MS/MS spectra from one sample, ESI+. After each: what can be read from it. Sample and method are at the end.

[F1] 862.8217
561.525(6.34) = C37H69O3+
563.538(39.31) = C37H71O3+
565.555(36.65) = C37H73O3+
575.505(11.16)
577.518(9.41) = C37H69O4+
589.555(66.55) = C39H73O3+
591.571(7.12)
603.535(5.96)
845.792(12.74)
862.816(100.00) = C55H108NO5+ precursor
Interpretation: Tentative: TG O-52:2 (C55H104O5, [M+NH4]+). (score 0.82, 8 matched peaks). Elutes at 11.0 min.

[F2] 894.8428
579.535(26.90) = C37H71O4+
593.552(5.86) = C38H73O4+
607.567(54.49) = C39H75O4+
621.583(6.22) = C40H77O4+
894.848(100.00) = C56H112NO6+ precursor
Interpretation: Level 3: TG 53:0 | C56H108O6 | [M+NH4]+. Elutes at 11.1 min.

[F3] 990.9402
577.520(9.62) = C37H69O4+
605.549(10.47) = C39H73O4+
633.583(1.76) = C41H77O4+
661.611(1.58) = C43H81O4+
689.643(11.54) = C45H85O4+
691.660(19.60) = C45H87O4+
717.676(11.35) = C47H89O4+
719.689(0.78)
990.943(100.00) = C63H124NO6+ precursor
Interpretation: Lipid: TG 60:1 (C63H120O6, [M+NH4]+). Elutes at 11.8 min.

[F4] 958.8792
573.487(1.94) = C37H65O4+
575.499(0.85)
601.518(23.91) = C39H69O4+
603.532(1.67) = C39H71O4+
657.580(1.28) = C43H77O4+
659.595(24.55) = C43H79O4+
661.611(22.41) = C43H81O4+
663.628(1.41) = C43H83O4+
685.610(2.11) = C45H81O4+
687.627(1.09) = C45H83O4+
941.841(4.29)
955.803(0.74)
958.876(100.00) = C61H116NO6+ precursor
Interpretation: Level 3: TG 58:3 | C61H112O6 | [M+NH4]+. Only the total of carbons and double bonds is known. Elutes at 11.1 min.

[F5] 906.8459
577.516(6.89)
605.549(52.29) = C39H73O4+
607.565(32.45) = C39H75O4+
633.580(9.03) = C41H77O4+
906.846(100.00) = C57H112NO6+ precursor
Interpretation: triacylglycerol; TG 54:1; C57H108O6; [M+NH4]+. Elutes at 11.1 min.

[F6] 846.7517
239.233(0.78)
263.236(0.83)
547.469(12.30)
549.489(21.72) = C35H65O4+
551.499(3.71)
551.522(1.08)
573.487(10.79) = C37H65O4+
575.500(10.81)
600.495(0.67)
601.521(8.66) = C39H69O4+
603.529(1.08)
786.648(0.71)
788.605(1.91)
804.643(0.71)
829.718(1.81)
829.750(0.78)
829.884(1.21)
846.757(100.00) = C53H100NO6+ precursor
Interpretation: [M+NH4]+ of TG 50:3, C53H96O6 (rule-based lipid annotation). Elutes at 11.2 min.

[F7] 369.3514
95.087(15.61) = C7H11+
109.102(16.96) = C8H13+
119.086(15.64) = C9H11+
133.101(18.69) = C10H13+
135.117(36.21) = C10H15+
147.117(57.96) = C11H15+
149.132(25.63) = C11H17+
161.132(63.62) = C12H17+
175.148(31.74) = C13H19+
189.163(17.91) = C14H21+
203.180(17.36) = C15H23+
215.179(24.34) = C16H23+
233.226(16.71) = C17H29+
243.211(25.66) = C18H27+
257.226(19.38) = C19H29+
259.242(22.09) = C19H31+
287.273(18.15) = C21H35+ loss of C6H10
369.351(100.00) = C27H45+ precursor
Interpretation: Composition C27H45+; not identified further. Estimated probability 1.00. Elutes at 10.9 min.

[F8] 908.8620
523.473(3.50) = C33H63O4+
551.504(6.65) = C35H67O4+
579.541(5.20)
607.567(31.88) = C39H75O4+
635.597(19.52) = C41H79O4+
663.635(2.67)
691.674(1.61)
908.866(100.00) = C57H114NO6+ precursor
Interpretation: Level 3: TG 54:0 | C57H110O6 | [M+NH4]+. Only the total of carbons and double bonds is known. Elutes at 11.3 min.

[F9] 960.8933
575.502(13.77) = C37H67O4+
577.518(0.71)
603.534(15.84) = C39H71O4+
659.595(7.14) = C43H79O4+
661.612(19.92) = C43H81O4+
663.628(17.48) = C43H83O4+
687.627(14.28) = C45H83O4+
689.648(1.33) = C45H85O4+
943.871(1.07) = C61H115O6+ loss of NH3
960.895(100.00) = C61H118NO6+ precursor
Interpretation: triacylglycerol; TG 58:2; C61H114O6; [M+NH4]+. Elutes at 11.3 min.

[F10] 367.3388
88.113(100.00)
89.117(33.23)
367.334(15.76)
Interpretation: No confident match or formula. Elutes at 10.8 min.

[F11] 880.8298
551.504(5.02) = C35H67O4+
579.535(76.07) = C37H71O4+
607.566(48.14) = C39H75O4+
880.830(100.00) = C55H110NO6+ precursor
Interpretation: Level 3: TG 52:0 | C55H106O6 | [M+NH4]+. Elutes at 11.0 min.

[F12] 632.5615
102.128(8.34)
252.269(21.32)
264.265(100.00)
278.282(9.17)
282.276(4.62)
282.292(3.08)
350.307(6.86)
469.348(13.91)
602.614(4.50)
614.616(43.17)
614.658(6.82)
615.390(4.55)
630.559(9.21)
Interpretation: Unknown. Elutes at 10.8 min.

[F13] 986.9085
601.519(18.60) = C39H69O4+
603.540(0.66)
663.625(0.60)
685.610(1.11) = C45H81O4+
687.627(19.12) = C45H83O4+
689.643(18.71) = C45H85O4+
691.655(0.94)
713.642(1.15) = C47H85O4+
969.880(2.81) = C63H117O6+ loss of NH3
986.911(100.00) = C63H120NO6+ precursor
Interpretation: Level 3: TG 60:3 | C63H116O6 | [M+NH4]+. Elutes at 11.4 min.

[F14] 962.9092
549.487(0.87)
577.518(19.54) = C37H69O4+
605.545(10.36)
633.586(0.85)
661.609(10.27)
663.628(26.46) = C43H83O4+
689.644(21.52) = C45H85O4+
962.911(100.00) = C61H120NO6+ precursor
Interpretation: Level 3: TG 58:1 | C61H116O6 | [M+NH4]+. Only the total of carbons and double bonds is known. Elutes at 11.5 min.

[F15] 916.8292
264.269(1.71) = C18H34N+
575.503(2.02) = C37H67O4+
577.513(1.11)
591.533(1.01) = C38H71O4+
593.551(1.15) = C38H73O4+
601.517(3.86) = C39H69O4+
603.534(14.98) = C39H71O4+
605.548(2.21) = C39H73O4+
614.621(2.51) = C42H80NO+
615.535(6.03) = C40H71O4+
617.549(22.73) = C40H73O4+
619.566(10.22) = C40H75O4+
629.550(2.00) = C41H73O4+
634.650(2.48) = C42H84NO2+
643.568(3.07) = C42H75O4+
898.889(18.46)
899.804(2.68) = C58H107O6+ loss of NH3
916.833(100.00) = C58H110NO6+ precursor
Interpretation: Level 3: TG 55:3 | C58H106O6 | [M+NH4]+. Elutes at 10.8 min.

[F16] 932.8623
263.238(0.75)
547.470(1.23) = C35H63O4+
575.503(17.04) = C37H67O4+
577.519(1.87) = C37H69O4+
603.534(15.76) = C39H71O4+
605.550(3.59) = C39H73O4+
631.565(10.66) = C41H75O4+
633.581(21.31) = C41H77O4+
635.597(20.07) = C41H79O4+
659.597(18.15) = C43H79O4+
661.614(1.59) = C43H81O4+
687.628(1.01) = C45H83O4+
915.834(1.22) = C59H111O6+ loss of NH3
929.891(0.72)
932.863(100.00) = C59H114NO6+ precursor
Interpretation: [M+NH4]+ of TG 56:2, C59H110O6 (rule-based lipid annotation). Elutes at 11.1 min.

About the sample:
Run details: run type: pooled QC; method: reversed-phase LC-MS QTOF positive mode
Study: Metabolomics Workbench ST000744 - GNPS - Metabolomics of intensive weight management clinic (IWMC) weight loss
